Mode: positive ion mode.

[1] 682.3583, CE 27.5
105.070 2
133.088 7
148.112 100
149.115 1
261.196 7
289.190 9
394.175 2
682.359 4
The ion is C39H48N5O6+.
Assigned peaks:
  148.112 C10H14N+
  261.196 C16H25N2O+
  682.359 C39H48N5O6+ precursor

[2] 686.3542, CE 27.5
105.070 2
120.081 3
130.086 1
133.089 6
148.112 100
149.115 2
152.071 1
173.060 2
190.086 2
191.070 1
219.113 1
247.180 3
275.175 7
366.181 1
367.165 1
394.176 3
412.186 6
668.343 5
C38H48N5O7+; most likely C38H47N5O7 as [M+H]+. No structure assigned.
Assigned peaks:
  148.112 C10H14N+
  275.175 C16H23N2O2+
  412.186 C22H26N3O5+

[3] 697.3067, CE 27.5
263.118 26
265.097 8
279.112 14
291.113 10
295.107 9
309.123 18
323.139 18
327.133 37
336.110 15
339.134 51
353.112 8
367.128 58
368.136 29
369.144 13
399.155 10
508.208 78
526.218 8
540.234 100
No annotation.

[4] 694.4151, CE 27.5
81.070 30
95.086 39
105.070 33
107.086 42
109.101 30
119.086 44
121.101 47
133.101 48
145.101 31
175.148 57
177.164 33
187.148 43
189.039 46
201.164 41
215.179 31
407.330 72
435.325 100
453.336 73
Best ion formula, uncertain: C37H60NO11+.
Assigned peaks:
  81.070 C6H9+
  95.086 C7H11+
  105.070 C8H9+
  107.086 C8H11+
  109.101 C8H13+
  119.086 C9H11+
  121.101 C9H13+
  133.101 C10H13+
  145.101 C11H13+
  175.148 C13H19+
  177.164 C13H21+
  187.148 C14H19+
  189.039 C7H9O6+
  201.164 C15H21+
  215.179 C16H23+
  407.330 C29H43O+
  435.325 C30H43O2+
  453.336 C30H45O3+

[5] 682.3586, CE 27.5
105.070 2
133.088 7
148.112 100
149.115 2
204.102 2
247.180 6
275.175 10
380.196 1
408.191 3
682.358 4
The ion is C39H48N5O6+.
Assigned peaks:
  148.112 C10H14N+
  247.180 C15H23N2O+
  275.175 C16H23N2O2+
  682.358 C39H48N5O6+ precursor

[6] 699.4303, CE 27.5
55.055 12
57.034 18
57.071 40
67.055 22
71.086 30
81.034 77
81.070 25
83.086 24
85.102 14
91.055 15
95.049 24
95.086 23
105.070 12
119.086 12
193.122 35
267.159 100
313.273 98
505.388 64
The ion is C37H63O12+.
Assigned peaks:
  55.055 C4H7+
  57.034 C3H5O+
  57.071 C4H9+
  67.055 C5H7+
  71.086 C5H11+
  81.034 C5H5O+
  81.070 C6H9+
  83.086 C6H11+
  85.102 C6H13+
  91.055 C7H7+
  95.049 C6H7O+
  95.086 C7H11+
  105.070 C8H9+
  119.086 C9H11+
  193.122 C12H17O2+
  267.159 C15H23O4+
  313.273 C19H37O3+
  505.388 C31H53O5+

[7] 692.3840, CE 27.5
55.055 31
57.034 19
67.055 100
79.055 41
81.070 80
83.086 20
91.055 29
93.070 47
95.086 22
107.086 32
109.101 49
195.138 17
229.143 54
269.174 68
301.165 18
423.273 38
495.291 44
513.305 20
C33H58NO14+; most likely C33H54O14 as [M+NH4]+. No structure assigned.
Assigned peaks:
  55.055 C4H7+
  57.034 C3H5O+
  67.055 C5H7+
  79.055 C6H7+
  81.070 C6H9+
  83.086 C6H11+
  91.055 C7H7+
  93.070 C7H9+
  95.086 C7H11+
  107.086 C8H11+
  109.101 C8H13+
  195.138 C12H19O2+
  229.143 C12H21O4+
  269.174 C15H25O4+
  301.165 C15H25O6+
  423.273 C24H39O6+
  513.305 C27H45O9+

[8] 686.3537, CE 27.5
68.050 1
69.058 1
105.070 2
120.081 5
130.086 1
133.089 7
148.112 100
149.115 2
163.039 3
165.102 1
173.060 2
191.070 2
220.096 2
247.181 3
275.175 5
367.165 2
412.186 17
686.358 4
C38H48N5O7+; most likely C38H47N5O7 as [M+H]+. No structure assigned. Likely class: Carboxylic acids and derivatives.
Assigned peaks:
  120.081 C8H10N+
  148.112 C10H14N+
  275.175 C16H23N2O2+
  412.186 C22H26N3O5+
  686.358 C38H48N5O7+ precursor

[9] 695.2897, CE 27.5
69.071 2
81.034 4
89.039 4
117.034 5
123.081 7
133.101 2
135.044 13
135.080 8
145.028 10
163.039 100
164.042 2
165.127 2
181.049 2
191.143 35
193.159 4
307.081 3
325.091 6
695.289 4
The ion is C34H47O15+.
Assigned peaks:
  89.039 C7H5+
  117.034 C8H5O+
  123.081 C8H11O+
  135.044 C8H7O2+
  135.080 C9H11O+
  145.028 C9H5O2+
  163.039 C9H7O3+
  191.143 C13H19O+
  325.091 C15H17O8+
  695.289 C34H47O15+ precursor

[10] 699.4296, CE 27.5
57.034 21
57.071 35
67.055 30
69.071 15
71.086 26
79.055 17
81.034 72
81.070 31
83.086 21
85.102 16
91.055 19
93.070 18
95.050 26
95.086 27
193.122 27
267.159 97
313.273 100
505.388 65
The ion is C37H63O12+.
Assigned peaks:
  57.034 C3H5O+
  57.071 C4H9+
  67.055 C5H7+
  69.071 C5H9+
  71.086 C5H11+
  79.055 C6H7+
  81.034 C5H5O+
  81.070 C6H9+
  83.086 C6H11+
  85.102 C6H13+
  91.055 C7H7+
  93.070 C7H9+
  95.050 C6H7O+
  95.086 C7H11+
  193.122 C12H17O2+
  267.159 C15H23O4+
  313.273 C19H37O3+
  505.388 C31H53O5+

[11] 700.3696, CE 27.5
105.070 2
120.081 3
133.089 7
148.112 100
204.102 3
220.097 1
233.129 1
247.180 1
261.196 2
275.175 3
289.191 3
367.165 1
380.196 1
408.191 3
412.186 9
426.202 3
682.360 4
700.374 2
C39H50N5O7+; most likely C39H49N5O7 as [M+H]+. No structure assigned. Likely class: Carboxylic acids and derivatives.
Assigned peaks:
  148.112 C10H14N+
  412.186 C22H26N3O5+
  700.374 C39H50N5O7+ precursor

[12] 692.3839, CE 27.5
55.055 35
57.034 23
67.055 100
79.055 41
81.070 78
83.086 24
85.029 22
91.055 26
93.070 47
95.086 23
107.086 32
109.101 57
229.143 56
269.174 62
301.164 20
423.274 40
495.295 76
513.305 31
C33H58NO14+; most likely C33H54O14 as [M+NH4]+. No structure assigned.
Assigned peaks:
  55.055 C4H7+
  57.034 C3H5O+
  67.055 C5H7+
  79.055 C6H7+
  81.070 C6H9+
  83.086 C6H11+
  85.029 C4H5O2+
  91.055 C7H7+
  93.070 C7H9+
  95.086 C7H11+
  107.086 C8H11+
  109.101 C8H13+
  229.143 C12H21O4+
  269.174 C15H25O4+
  301.164 C15H25O6+
  423.274 C24H39O6+
  495.295 C27H43O8+
  513.305 C27H45O9+

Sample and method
Species named by the depositors: Ziziphus jujuba
Mass spectrometer: Q Exactive
Study: Reference metabolome of Ziziphus jujuba, several tissues, redundant spectra removed
